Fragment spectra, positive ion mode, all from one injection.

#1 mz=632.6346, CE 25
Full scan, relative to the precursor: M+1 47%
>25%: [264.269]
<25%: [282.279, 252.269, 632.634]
Cer 18:1;O2/24:0, C42H83NO3, [M+H-H2O]+; ceramide by its class-specific fragments. Elutes at 840 s.

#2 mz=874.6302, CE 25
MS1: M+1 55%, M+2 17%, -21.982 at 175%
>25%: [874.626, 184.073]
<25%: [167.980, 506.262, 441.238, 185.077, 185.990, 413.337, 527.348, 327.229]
No annotation. Elutes at 843 s.

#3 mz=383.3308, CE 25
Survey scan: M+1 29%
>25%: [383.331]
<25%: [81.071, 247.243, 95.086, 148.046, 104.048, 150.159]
The ion is C27H43O+. Estimated probability 0.92. Elutes at 863 s.
Peak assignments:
81.071 = C6H9+
95.086 = C7H11+
247.243 = C18H31+ loss of C9H12O
383.331 = C27H43O+ precursor
Ranked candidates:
3,5-cholestadien-7-one, CC(C)CCCC(C)C1CCC2C3C(=O)C=C4C=CCCC4(C)C3CCC12C as [M+H]+ (0.30)
CC(C)CCCC(C)C1CCC2C3C(C=O)=C4C=CCCC4(C)C3CCC12C as [M+H]+ (0.14)
7-Oxocholesterol, CC(C)CCCC(C)C1CCC2C3C(=O)C=C4CC(O)CCC4(C)C3CCC12C as [M+H-H2O]+ (0.05)
other (0.51)

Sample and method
Organism or sample type: Homo sapiens
MS platform: Thermo Q Exactive Orbitrap
Strain: RCC4
Material: renal cancer cells
Genotype: STBD1 knockdown (shSTBD1)
Extract: methanol-chloroform lipid extraction
Method: positive ion mode
Medium: DMEM with 10% fetal bovine serum
Data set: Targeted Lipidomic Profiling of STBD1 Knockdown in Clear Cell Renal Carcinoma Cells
